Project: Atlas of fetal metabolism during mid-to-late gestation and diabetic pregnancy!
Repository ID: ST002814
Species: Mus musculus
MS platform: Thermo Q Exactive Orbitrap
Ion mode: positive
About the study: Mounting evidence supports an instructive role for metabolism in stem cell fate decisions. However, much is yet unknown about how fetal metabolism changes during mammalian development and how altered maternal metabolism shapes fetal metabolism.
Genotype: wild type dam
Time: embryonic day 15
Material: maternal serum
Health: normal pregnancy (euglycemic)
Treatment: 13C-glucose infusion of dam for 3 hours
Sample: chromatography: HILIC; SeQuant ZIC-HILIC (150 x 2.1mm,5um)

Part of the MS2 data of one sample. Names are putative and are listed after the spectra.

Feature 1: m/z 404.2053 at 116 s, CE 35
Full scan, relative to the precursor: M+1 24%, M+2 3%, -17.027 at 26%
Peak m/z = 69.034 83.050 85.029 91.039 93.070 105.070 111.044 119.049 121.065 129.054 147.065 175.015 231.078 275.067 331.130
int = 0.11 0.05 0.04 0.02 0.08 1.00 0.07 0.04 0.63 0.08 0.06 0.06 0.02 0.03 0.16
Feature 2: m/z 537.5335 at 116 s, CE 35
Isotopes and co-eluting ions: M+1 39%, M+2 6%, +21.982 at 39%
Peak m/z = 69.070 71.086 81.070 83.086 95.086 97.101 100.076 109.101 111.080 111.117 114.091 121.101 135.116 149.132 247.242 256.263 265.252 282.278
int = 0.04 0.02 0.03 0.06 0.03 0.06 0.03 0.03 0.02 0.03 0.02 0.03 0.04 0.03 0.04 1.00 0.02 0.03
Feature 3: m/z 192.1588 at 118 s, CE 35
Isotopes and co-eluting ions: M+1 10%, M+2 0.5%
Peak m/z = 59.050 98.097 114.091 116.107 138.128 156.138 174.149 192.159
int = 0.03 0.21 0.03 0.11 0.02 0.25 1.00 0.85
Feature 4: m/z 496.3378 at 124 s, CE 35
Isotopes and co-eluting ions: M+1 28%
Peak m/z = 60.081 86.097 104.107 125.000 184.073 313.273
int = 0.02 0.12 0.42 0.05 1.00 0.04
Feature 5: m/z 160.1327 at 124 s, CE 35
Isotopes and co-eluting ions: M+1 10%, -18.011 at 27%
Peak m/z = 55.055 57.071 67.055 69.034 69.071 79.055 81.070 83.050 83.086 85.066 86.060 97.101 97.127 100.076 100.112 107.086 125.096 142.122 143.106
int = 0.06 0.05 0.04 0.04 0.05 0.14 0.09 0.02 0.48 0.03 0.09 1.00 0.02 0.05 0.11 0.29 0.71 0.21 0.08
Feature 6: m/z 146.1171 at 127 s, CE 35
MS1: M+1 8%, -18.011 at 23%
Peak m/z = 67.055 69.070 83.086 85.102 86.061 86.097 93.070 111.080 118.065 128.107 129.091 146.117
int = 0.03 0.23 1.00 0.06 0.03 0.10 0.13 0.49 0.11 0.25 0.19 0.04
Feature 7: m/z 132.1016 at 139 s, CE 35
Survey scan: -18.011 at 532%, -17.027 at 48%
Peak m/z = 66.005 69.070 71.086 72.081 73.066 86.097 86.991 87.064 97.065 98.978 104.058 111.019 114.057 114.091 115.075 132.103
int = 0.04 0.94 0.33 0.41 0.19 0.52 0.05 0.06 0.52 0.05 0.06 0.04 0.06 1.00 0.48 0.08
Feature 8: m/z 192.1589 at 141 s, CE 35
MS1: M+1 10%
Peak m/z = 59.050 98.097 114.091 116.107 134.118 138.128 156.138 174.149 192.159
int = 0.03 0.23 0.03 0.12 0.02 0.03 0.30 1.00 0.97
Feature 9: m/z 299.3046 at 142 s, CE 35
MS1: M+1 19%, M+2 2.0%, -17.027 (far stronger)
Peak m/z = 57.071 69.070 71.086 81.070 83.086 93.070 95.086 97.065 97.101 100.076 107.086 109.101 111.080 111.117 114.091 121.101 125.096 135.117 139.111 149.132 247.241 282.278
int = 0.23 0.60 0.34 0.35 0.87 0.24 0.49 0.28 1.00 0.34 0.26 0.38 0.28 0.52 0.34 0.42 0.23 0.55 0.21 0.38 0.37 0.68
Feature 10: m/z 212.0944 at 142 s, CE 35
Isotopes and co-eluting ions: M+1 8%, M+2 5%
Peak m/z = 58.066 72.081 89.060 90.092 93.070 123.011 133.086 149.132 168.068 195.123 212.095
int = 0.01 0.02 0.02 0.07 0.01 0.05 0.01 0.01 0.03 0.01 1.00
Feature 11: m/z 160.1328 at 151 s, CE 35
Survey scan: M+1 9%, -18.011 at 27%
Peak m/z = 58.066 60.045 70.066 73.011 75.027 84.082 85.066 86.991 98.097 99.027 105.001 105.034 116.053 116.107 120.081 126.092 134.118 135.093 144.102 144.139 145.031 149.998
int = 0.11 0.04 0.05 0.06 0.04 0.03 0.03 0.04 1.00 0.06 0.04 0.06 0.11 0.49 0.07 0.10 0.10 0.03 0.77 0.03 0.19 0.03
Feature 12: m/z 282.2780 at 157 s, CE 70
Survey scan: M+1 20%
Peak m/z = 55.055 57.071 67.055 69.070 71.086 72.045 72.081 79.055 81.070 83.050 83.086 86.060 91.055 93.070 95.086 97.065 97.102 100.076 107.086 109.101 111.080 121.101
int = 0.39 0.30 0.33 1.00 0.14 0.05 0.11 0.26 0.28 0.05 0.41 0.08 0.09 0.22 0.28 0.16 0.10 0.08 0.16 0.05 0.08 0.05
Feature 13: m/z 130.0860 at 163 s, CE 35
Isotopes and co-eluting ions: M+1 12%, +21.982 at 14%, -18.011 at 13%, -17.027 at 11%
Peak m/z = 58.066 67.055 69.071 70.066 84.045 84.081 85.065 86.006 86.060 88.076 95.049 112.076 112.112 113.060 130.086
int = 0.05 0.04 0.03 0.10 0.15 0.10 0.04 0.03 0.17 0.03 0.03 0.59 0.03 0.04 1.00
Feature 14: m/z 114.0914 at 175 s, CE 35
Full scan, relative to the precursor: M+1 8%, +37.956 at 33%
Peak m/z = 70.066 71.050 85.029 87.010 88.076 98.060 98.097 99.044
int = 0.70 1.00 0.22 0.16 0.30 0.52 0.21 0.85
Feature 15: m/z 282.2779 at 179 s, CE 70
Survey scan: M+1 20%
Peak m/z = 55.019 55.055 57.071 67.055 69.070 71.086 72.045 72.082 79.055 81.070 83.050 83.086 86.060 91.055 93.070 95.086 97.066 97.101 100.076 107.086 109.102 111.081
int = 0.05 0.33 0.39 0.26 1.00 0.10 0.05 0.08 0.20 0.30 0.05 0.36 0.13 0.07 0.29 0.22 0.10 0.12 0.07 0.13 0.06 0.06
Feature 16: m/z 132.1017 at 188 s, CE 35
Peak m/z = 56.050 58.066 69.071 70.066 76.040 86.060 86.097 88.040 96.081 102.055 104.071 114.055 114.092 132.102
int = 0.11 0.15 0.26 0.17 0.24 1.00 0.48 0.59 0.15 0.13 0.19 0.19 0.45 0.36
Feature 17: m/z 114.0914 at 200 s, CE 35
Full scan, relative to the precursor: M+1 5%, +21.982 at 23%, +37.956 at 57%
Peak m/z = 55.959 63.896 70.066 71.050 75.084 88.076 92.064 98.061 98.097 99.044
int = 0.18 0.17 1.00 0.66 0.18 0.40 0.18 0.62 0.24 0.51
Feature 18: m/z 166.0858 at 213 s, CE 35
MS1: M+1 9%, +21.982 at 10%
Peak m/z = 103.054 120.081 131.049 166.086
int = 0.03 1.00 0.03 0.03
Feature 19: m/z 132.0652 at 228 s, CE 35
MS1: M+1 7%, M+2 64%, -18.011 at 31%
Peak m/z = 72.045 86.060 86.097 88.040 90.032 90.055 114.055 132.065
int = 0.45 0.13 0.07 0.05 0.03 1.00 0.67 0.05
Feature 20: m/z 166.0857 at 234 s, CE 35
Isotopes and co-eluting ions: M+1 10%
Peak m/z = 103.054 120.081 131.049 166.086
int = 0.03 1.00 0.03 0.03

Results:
1 (404.2053): Composition C22H30NO6+; not identified further.
Peak assignments: 69.034 C4H5O+; 83.050 C5H7O+; 85.029 C4H5O2+; 93.070 C7H9+; 105.070 C8H9+; 111.044 C6H7O2+; 119.049 C8H7O+; 121.065 C8H9O+; 129.054 C6H9O3+; 147.065 C6H11O4+
2 (537.5335): Composition C34H69N2O2+; not identified further. (p = 0.90).
Peak assignments: 83.086 C6H11+; 97.101 C7H13+; 256.263 C16H34NO+
3 (192.1588): [M+H]+ of Triisopropanolamine (C9H21NO3); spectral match. CC(O)CN(CC(C)O)CC(C)O.
Peak assignments: 59.050 C3H7O+; 98.097 C6H12N+; 114.091 C6H12NO+; 116.107 C6H14NO+; 138.128 C9H16N+; 156.138 C9H18NO+; 174.149 C9H20NO2+; 192.159 C9H22NO3+ precursor
4 (496.3378): lysophosphatidylcholine; LPC 16:0; C24H50NO7P; [M+H]+.
Peak assignments: 86.097 C5H12N+; 104.107 C5H14NO+; 125.000 C2H6O4P+; 184.073 C5H15NO4P+
5 (160.1327): Composition C8H18NO2+; not identified further.
Peak assignments: 55.055 C4H7+; 57.071 C4H9+; 67.055 C5H7+; 69.034 C4H5O+; 69.071 C5H9+; 79.055 C6H7+; 81.070 C6H9+; 83.086 C6H11+; 86.060 C4H8NO+; 97.101 C7H13+; 100.076 C5H10NO+; 100.112 C6H14N+; 107.086 C8H11+; 125.096 C8H13O+; 142.122 C8H16NO+; 143.106 C8H15O2+
6 (146.1171): Composition C7H16NO2+; not identified further. (p = 1.00).
Peak assignments: 69.070 C5H9+; 83.086 C6H11+; 85.102 C6H13+; 86.097 C5H12N+; 93.070 C7H9+; 111.080 C7H11O+; 128.107 C7H14NO+; 129.091 C7H13O2+; 146.117 C7H16NO2+ precursor
7 (132.1016): C6H14NO2+; most likely C6H13NO2 as [M+H]+. No structure assigned.
Peak assignments: 69.070 C5H9+; 71.086 C5H11+; 72.081 C4H10N+; 73.066 C4H9O+; 86.097 C5H12N+; 97.065 C6H9O+; 114.091 C6H12NO+; 115.075 C6H11O2+; 132.103 C6H14NO2+ precursor
Candidates for C6H13NO2 [M+H]+, with the chance of each: 4-hydroxy-3-methylpentanamide, CC(O)C(C)CC(N)=O: 0.07; 2-hydroxy-3-methylpentanamide, CCC(C)C(O)C(N)=O: 0.06; none of these: 0.87
8 (192.1589): [M+H]+ of Triisopropanolamine (C9H21NO3); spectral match. CC(O)CN(CC(C)O)CC(C)O.
Peak assignments: 59.050 C3H7O+; 98.097 C6H12N+; 114.091 C6H12NO+; 116.107 C6H14NO+; 138.128 C9H16N+; 156.138 C9H18NO+; 174.149 C9H20NO2+; 192.159 C9H22NO3+ precursor
9 (299.3046): Level 3: related to FA 18:1 amide, with +H3N (+17.0265 Da). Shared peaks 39, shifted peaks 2. Ion formula C18H39N2O+. Suggests ammonia added, most simply the ammonium adduct of the same compound.
Peak assignments: 57.071 C4H9+; 69.070 C5H9+; 71.086 C5H11+; 81.070 C6H9+; 83.086 C6H11+; 93.070 C7H9+; 95.086 C7H11+; 97.065 C6H9O+; 97.101 C7H13+; 100.076 C5H10NO+; 107.086 C8H11+; 109.101 C8H13+; 111.080 C7H11O+; 111.117 C8H15+; 114.091 C6H12NO+; 121.101 C9H13+; 125.096 C8H13O+; 135.117 C10H15+; 139.111 C9H15O+; 149.132 C11H17+; 282.278 C18H36NO+
10 (212.0944): Composition C7H18NO4S+; not identified further.
Peak assignments: 58.066 C3H8N+; 72.081 C4H10N+; 89.060 C4H9O2+; 90.092 C4H12NO+; 93.070 C7H9+; 123.011 C3H7O3S+; 133.086 C6H13O3+; 168.068 C5H14NO3S+; 212.095 C7H18NO4S+ precursor
11 (160.1328): Composition C8H18NO2+; not identified further.
Peak assignments: 58.066 C3H8N+; 70.066 C4H8N+; 98.097 C6H12N+; 116.107 C6H14NO+; 126.092 C7H12NO+; 134.118 C6H16NO2+; 144.102 C7H14NO2+
12 (282.2780): C18H36NO+; most likely C18H35NO as [M+H]+. No structure assigned. Class: Fatty Acyls. (p = 0.89).
Peak assignments: 55.055 C4H7+; 57.071 C4H9+; 67.055 C5H7+; 69.070 C5H9+; 71.086 C5H11+; 72.045 C3H6NO+; 72.081 C4H10N+; 79.055 C6H7+; 81.070 C6H9+; 83.050 C5H7O+; 83.086 C6H11+; 86.060 C4H8NO+; 91.055 C7H7+; 93.070 C7H9+; 95.086 C7H11+; 97.065 C6H9O+; 97.102 C7H13+; 100.076 C5H10NO+; 107.086 C8H11+; 109.101 C8H13+; 111.080 C7H11O+; 121.101 C9H13+
13 (130.0860): C6H12NO2+; most likely C6H11NO2 as [M+H]+. No structure assigned. (p = 0.85).
Peak assignments: 58.066 C3H8N+; 67.055 C5H7+; 69.071 C5H9+; 70.066 C4H8N+; 84.045 C4H6NO+; 84.081 C5H10N+; 85.065 C5H9O+; 86.060 C4H8NO+; 88.076 C4H10NO+; 95.049 C6H7O+; 112.076 C6H10NO+; 113.060 C6H9O2+; 130.086 C6H12NO2+ precursor
14 (114.0914): Composition C6H12NO+; not identified further.
Peak assignments: 70.066 C4H8N+; 71.050 C4H7O+; 88.076 C4H10NO+; 98.060 C5H8NO+
15 (282.2779): C18H36NO+; most likely C18H35NO as [M+H]+. No structure assigned. Class: Fatty Acyls. (p = 0.89).
Peak assignments: 55.019 C3H3O+; 55.055 C4H7+; 57.071 C4H9+; 67.055 C5H7+; 69.070 C5H9+; 71.086 C5H11+; 72.045 C3H6NO+; 72.082 C4H10N+; 79.055 C6H7+; 81.070 C6H9+; 83.050 C5H7O+; 83.086 C6H11+; 86.060 C4H8NO+; 91.055 C7H7+; 93.070 C7H9+; 95.086 C7H11+; 97.066 C6H9O+; 97.101 C7H13+; 100.076 C5H10NO+; 107.086 C8H11+; 109.102 C8H13+; 111.081 C7H11O+
16 (132.1017): C6H14NO2+; most likely C6H13NO2 as [M+H]+. No structure assigned. (p = 0.97).
Peak assignments: 56.050 C3H6N+; 58.066 C3H8N+; 69.071 C5H9+; 70.066 C4H8N+; 76.040 C2H6NO2+; 86.060 C4H8NO+; 86.097 C5H12N+; 88.040 C3H6NO2+; 96.081 C6H10N+; 102.055 C4H8NO2+; 104.071 C4H10NO2+; 114.092 C6H12NO+; 132.102 C6H14NO2+ precursor
Candidates for C6H13NO2 [M+H]+, with the chance of each: Leucine, CC(C)CC(N)C(=O)O: 0.24; Isoleucine, CCC(C)C(N)C(=O)O: 0.04; none of these: 0.72
17 (114.0914): Composition C6H12NO+; not identified further. (p = 0.96).
Peak assignments: 70.066 C4H8N+; 71.050 C4H7O+; 88.076 C4H10NO+; 98.061 C5H8NO+
18 (166.0858): [M+H]+, C9H11NO2, NC(Cc1ccccc1)C(=O)O, Phenylalanine [level 2].
Peak assignments: 103.054 C8H7+; 120.081 C8H10N+; 131.049 C9H7O+; 166.086 C9H12NO2+ precursor
19 (132.0652): C5H10NO3+; most likely C5H9NO3 as [M+H]+. No structure assigned.
Peak assignments: 72.045 C3H6NO+; 86.060 C4H8NO+; 88.040 C3H6NO2+; 90.055 C3H8NO2+; 114.055 C5H8NO2+; 132.065 C5H10NO3+ precursor
Candidates for C5H9NO3 [M+H]+, with the chance of each: N-Acetyl-beta-alanine, CC(=O)NCCC(=O)O: 0.43; N-acetylalanine, CC(=O)NC(C)C(=O)O: 0.14; none of these: 0.43
20 (166.0857): Neutral formula C9H11NO2 ([M+H]+); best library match Phenylalanine, SMILES NC(Cc1ccccc1)C(=O)O.
Peak assignments: 103.054 C8H7+; 120.081 C8H10N+; 131.049 C9H7O+; 166.086 C9H12NO2+ precursor
